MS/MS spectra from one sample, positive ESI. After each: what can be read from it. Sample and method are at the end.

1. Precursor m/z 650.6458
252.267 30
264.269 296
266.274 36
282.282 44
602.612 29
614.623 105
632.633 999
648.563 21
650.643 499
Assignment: Likely formula C42H83NO3 ([M+H]+, ion C42H84NO3+). Likely class: Sphingolipids. tR 8.4 min.
Peak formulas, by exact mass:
264.269 C18H34N+
614.623 C42H80NO+
632.633 C42H82NO2+
650.643 C42H84NO3+ precursor

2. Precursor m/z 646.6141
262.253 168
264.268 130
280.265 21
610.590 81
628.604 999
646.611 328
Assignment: The ion is C42H80NO3+. Likely class: Sphingolipids. tR 8.2 min.
Peak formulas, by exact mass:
262.253 C18H32N+
264.268 C18H34N+
610.590 C42H76NO+
628.604 C42H78NO2+
646.611 C42H80NO3+ precursor

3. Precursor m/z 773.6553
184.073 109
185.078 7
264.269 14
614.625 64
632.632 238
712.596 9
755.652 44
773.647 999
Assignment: The ion is C44H90N2O6P+. tR 8.4 min.
Peak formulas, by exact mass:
184.073 C5H15NO4P+
264.269 C18H34N+
614.625 C42H80NO+
632.632 C42H82NO2+
773.647 C44H90N2O6P+ precursor

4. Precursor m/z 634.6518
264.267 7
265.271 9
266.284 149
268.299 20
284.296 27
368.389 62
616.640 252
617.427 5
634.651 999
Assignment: The ion is C42H84NO2+. tR 9.0 min.
Peak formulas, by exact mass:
266.284 C18H36N+
268.299 C18H38N+
284.296 C18H38NO+
368.389 C24H50NO+
616.640 C42H82NO+
634.651 C42H84NO2+ precursor

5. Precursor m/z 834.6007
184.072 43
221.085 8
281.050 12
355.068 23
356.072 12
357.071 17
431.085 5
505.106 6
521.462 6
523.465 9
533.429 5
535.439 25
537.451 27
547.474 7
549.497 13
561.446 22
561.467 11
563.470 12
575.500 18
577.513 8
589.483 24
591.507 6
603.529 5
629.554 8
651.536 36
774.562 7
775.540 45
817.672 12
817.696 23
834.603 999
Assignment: phosphatidylcholine; PC 40:6; C48H84NO8P; [M+H]+. Sum composition; the individual chains are not resolved. tR 9.1 min.
Peak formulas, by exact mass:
184.072 C9H12O4+•
533.429 C30H62O5P+
537.451 C33H61O5+
549.497 C32H70O4P+
561.467 C39H61O2+
575.500 C37H67O4+
589.483 C37H65O5+
834.603 C48H85NO8P+ precursor

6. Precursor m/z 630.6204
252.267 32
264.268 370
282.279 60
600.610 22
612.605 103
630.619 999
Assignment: The ion is C42H80NO2+. tR 8.5 min.
Peak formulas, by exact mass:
252.267 C17H34N+
264.268 C18H34N+
282.279 C18H36NO+
600.610 C41H78NO+
612.605 C42H78NO+
630.619 C42H80NO2+ precursor

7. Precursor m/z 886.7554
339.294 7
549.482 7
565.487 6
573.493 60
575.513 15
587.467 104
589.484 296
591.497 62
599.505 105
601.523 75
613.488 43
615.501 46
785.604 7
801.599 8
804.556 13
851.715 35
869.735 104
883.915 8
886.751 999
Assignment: The ion is C55H100NO7+. Likely class: Glycerolipids. tR 9.1 min.
Peak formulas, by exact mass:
587.467 C37H63O5+
589.484 C37H65O5+
591.497 C37H67O5+
599.505 C39H67O4+
886.751 C55H100NO7+ precursor

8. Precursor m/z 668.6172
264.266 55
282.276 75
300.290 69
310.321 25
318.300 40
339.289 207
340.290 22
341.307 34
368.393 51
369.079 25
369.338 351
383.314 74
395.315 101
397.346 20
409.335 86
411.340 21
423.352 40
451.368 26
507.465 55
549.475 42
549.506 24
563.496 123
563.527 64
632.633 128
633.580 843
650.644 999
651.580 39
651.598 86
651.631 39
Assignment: diacylglycerol; DG 18:1_20:0; C41H78O5; [M+NH4]+. Chain lengths come from the fragments; sn-positions and double-bond positions are open. tR 8.6 min.
Peak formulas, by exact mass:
300.290 C18H38NO2+
339.289 C21H39O3+
383.314 C23H43O4+
633.580 C41H77O4+

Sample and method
Run type: pooled QC
Method: positive mode QTOF
Title: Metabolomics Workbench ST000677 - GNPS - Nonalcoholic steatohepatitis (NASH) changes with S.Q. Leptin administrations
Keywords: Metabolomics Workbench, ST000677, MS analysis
